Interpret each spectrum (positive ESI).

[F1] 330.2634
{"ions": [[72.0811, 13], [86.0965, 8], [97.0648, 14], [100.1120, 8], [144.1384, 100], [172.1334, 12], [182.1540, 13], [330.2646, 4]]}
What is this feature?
Ion C18H36NO4+, likely [M+H]+ of C18H35NO4; structure open. Likely class: Carboxylic acids and derivatives. (p = 0.93). Eluted at 2.7 min.

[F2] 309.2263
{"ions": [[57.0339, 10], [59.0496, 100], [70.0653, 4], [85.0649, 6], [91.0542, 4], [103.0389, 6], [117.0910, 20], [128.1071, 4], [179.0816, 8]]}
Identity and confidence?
Ion C15H33O6+, likely [M+H]+ of C15H32O6; structure open. (p = 0.94). Eluted at 2.5 min.
Structure candidates for C15H32O6 [M+H]+, most likely first: PPG (5), CC(O)COC(C)COC(C)COC(C)COC(C)CO: 28% | CC(O)COCC(C)OC(C)COCC(C)OC(C)CO: 8% | CC(O)COC(C)COCC(C)OCC(C)OCC(C)O: 4% | OCCCOCCCOCCCOCCCOCCCO: 3% | not listed: 57%

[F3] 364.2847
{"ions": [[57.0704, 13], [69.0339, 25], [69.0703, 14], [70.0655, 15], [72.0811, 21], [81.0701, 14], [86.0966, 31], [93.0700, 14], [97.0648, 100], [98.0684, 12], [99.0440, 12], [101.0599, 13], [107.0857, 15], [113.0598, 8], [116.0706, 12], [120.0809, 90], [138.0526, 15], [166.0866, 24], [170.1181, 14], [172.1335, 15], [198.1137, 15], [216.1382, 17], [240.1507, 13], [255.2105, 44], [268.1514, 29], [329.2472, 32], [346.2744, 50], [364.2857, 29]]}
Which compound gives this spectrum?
The ion is C22H38NO3+. (p = 0.95). Eluted at 2.9 min.

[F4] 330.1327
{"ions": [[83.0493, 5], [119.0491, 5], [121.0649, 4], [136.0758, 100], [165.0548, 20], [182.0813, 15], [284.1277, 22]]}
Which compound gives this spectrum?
Ion C18H20NO5+, likely [M+H]+ of C18H19NO5; structure open. Likely class: Carboxylic acids and derivatives. (p = 0.93). Eluted at 2.5 min.
Structure candidates for C18H19NO5 [M+H]+, most likely first: O=C(CCc1ccc(O)cc1)NC(Cc1ccc(O)cc1)C(=O)O (in silico): 15% | not listed: 85%

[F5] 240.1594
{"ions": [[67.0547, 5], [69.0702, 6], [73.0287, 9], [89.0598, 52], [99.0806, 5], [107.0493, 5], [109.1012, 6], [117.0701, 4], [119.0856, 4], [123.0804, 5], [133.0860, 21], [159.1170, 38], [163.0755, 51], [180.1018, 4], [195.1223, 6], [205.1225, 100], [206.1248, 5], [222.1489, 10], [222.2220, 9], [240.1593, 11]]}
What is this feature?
The ion is C13H22NO3+. (p = 1.00). Eluted at 2.7 min.

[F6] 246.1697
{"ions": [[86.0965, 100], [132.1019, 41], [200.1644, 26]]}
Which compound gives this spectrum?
The ion is C12H24NO4+. (p = 1.00). Eluted at 2.9 min.

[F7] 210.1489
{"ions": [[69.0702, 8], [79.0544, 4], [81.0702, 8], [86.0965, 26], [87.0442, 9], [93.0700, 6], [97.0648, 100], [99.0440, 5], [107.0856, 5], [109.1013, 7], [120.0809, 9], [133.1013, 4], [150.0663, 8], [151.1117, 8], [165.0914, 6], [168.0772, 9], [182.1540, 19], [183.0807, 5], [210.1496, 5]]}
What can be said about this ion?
The ion is C12H20NO2+. (p = 1.00). Eluted at 2.8 min.

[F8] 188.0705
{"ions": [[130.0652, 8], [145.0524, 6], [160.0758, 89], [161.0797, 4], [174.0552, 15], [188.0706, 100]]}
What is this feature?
The ion is C11H10NO2+. (p = 0.99). Eluted at 2.8 min.

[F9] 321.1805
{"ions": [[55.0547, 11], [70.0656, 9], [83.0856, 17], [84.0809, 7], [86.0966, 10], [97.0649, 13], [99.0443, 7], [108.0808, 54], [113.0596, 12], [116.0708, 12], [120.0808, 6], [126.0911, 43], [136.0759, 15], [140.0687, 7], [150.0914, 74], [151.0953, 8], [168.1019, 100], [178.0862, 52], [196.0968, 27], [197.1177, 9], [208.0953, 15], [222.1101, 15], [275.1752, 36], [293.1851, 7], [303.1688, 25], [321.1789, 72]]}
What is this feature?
Ion C17H25N2O4+, likely [M+H]+ of C17H24N2O4; structure open. (p = 0.88). Eluted at 2.6 min.

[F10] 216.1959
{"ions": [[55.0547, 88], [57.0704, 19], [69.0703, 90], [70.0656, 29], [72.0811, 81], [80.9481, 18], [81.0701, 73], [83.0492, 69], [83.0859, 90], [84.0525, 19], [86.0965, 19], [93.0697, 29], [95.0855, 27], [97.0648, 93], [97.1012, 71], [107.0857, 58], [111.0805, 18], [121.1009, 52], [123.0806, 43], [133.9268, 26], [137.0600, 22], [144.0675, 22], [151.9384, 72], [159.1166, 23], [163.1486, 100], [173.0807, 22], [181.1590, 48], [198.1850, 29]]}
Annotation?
The ion is C12H26NO2+. (p = 1.00). Eluted at 2.9 min.

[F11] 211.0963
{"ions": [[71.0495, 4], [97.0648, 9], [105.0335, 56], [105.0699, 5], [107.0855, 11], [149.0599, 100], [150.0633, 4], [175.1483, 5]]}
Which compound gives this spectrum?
Ion C11H15O4+, likely [M+H]+ of C11H14O4; structure open. Likely class: Benzene and substituted derivatives. (p = 0.97). Eluted at 2.5 min.
Structure candidates for C11H14O4 [M+H]+, most likely first: 2-(2-Hydroxyethoxy)ethyl benzoate, O=C(OCCOCCO)c1ccccc1: 37% | not listed: 63%

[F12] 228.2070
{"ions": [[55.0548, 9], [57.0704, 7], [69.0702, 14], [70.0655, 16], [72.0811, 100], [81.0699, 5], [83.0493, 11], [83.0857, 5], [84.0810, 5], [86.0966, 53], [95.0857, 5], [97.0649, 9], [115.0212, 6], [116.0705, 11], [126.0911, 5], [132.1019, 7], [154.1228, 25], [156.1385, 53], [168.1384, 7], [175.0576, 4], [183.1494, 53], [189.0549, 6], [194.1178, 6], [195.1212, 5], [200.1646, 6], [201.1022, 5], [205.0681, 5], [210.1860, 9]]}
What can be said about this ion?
The ion is C12H26N3O+. (p = 0.96). Eluted at 2.5 min.

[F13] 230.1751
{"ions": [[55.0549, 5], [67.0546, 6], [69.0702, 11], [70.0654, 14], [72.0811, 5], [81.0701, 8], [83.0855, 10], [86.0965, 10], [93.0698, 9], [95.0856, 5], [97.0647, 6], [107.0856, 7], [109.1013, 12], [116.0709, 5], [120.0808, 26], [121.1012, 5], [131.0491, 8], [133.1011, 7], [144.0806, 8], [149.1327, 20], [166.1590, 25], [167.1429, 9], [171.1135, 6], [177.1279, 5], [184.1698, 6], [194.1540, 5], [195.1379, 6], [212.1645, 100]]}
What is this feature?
Ion C12H24NO3+, likely [M+H]+ of C12H23NO3; structure open. Likely class: Fatty Acyls. (p = 0.94). Eluted at 2.8 min.
Structure candidates for C12H23NO3 [M+H]+, most likely first: 12-amino-12-oxododecanoic acid, NC(=O)CCCCCCCCCCC(=O)O (in silico): 21% | not listed: 79%

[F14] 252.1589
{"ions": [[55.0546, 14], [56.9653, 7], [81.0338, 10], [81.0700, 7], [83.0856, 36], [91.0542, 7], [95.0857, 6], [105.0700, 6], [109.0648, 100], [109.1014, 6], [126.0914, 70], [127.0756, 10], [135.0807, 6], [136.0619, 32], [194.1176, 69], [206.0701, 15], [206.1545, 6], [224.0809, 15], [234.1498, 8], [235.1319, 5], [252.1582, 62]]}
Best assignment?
The ion is C14H22NO3+. (p = 0.99). Eluted at 2.8 min.

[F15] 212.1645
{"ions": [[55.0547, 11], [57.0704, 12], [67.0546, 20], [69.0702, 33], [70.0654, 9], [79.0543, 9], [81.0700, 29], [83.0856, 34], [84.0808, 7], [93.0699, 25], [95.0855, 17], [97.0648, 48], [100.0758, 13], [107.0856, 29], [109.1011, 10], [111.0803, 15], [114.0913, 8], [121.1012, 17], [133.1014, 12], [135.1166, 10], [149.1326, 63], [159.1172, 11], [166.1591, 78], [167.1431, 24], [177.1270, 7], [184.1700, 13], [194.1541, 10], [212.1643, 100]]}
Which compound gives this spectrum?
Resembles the [M+H-H2O]+ spectrum of Dodecanedioic acid (O=C(O)CCCCCCCCCCC(=O)O, m/z 213.1485); the precursor differs by +HN -O. (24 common, 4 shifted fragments) That gives C12H22NO2+. Treat the relationship as a lead only. May be an in-source fragment of F13. Eluted at 2.8 min.

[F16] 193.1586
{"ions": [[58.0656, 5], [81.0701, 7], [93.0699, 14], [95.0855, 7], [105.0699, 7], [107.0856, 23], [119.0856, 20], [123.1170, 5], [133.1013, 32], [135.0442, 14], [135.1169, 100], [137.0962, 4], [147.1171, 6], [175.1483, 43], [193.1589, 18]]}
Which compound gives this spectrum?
Ion C13H21O+, likely [M+H]+ of C13H20O; structure open. (p = 0.79). Eluted at 2.9 min.
Structure candidates for C13H20O [M+H]+, most likely first: Ionone, CC(=O)C=CC1C(C)=CCCC1(C)C: 10% | 1-(3-methyl-6-prop-1-en-2-ylcyclohex-2-en-1-yl)propan-2-one, C=C(C)C1CCC(C)=CC1CC(C)=O: 5% | pseudoionone, CC(=O)C=CC=C(C)CCC=C(C)C: 4% | not listed: 81%

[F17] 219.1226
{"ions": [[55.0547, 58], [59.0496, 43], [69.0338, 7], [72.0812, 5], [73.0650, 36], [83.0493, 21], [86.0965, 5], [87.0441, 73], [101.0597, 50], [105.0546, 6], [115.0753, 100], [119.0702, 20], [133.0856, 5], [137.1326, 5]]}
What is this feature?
Ion C10H19O5+, likely [M+H]+ of C10H18O5; structure open. (p = 0.99). Eluted at 2.4 min.
Structure candidates for C10H18O5 [M+H]+, most likely first: 3-(3-hydroxypentanoyloxy)pentanoic acid, CCC(O)CC(=O)OC(CC)CC(=O)O: 4% | methyl 3-(3-hydroxybutanoyloxy)pentanoate, CCC(CC(=O)OC)OC(=O)CC(C)O: 4% | 3-(3-hydroxyhexanoyloxy)butanoic acid, CCCC(O)CC(=O)OC(C)CC(=O)O: 4% | not listed: 88%

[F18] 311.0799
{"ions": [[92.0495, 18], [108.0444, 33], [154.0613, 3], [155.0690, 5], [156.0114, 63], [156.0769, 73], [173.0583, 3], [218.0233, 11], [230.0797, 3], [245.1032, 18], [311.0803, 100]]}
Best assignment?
C12H14N4O4S, seen as [M+H]+. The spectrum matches Sulfadimethoxine, COc1cc(NS(=O)(=O)c2ccc(N)cc2)nc(OC)n1 (MSI level 2). The spectrum does not separate it from Sulfadoxine (COc1ncnc(NS(=O)(=O)c2ccc(N)cc2)c1OC). Eluted at 2.6 min.

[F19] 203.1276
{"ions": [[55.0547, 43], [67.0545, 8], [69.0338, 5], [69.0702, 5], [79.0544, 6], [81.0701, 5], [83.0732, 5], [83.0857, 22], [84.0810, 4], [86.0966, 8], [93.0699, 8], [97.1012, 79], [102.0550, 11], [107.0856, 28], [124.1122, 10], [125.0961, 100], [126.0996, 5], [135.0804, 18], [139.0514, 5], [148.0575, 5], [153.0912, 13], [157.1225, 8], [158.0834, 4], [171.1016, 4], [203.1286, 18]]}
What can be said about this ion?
Ion C10H19O4+, likely [M+H]+ of C10H18O4; structure open. (p = 0.97). Eluted at 3.0 min.
Structure candidates for C10H18O4 [M+H]+, most likely first: COC(=O)CCCCCCCC(=O)O: 58% | Sebacic acid, O=C(O)CCCCCCCCC(=O)O: 9% | not listed: 33%

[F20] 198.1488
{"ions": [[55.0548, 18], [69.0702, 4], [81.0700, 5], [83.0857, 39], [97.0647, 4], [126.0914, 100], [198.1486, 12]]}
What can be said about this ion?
The ion is C11H20NO2+. (p = 1.00). Eluted at 2.6 min.

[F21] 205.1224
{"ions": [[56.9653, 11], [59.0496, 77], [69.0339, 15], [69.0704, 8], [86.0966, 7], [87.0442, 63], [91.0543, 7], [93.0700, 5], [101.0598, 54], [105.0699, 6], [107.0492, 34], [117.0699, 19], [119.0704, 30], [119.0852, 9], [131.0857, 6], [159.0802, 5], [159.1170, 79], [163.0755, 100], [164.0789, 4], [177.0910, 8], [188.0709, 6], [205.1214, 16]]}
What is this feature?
The ion is C13H17O2+. (p = 1.00). Eluted at 2.7 min.

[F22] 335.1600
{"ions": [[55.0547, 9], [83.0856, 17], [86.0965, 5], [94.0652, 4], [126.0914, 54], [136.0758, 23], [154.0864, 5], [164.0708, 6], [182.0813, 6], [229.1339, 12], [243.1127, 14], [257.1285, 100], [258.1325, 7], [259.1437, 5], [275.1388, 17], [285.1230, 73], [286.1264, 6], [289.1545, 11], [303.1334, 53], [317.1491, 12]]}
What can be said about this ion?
Ion C17H23N2O5+, likely [M+H]+ of C17H22N2O5; structure open. (p = 0.93). Eluted at 2.5 min.

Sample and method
Source given for the study: environmental samples
MS platform: Q Exactive
Preparation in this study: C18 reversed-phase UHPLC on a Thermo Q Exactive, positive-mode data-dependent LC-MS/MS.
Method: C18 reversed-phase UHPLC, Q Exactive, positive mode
Project: EMP 500 Metabolomics
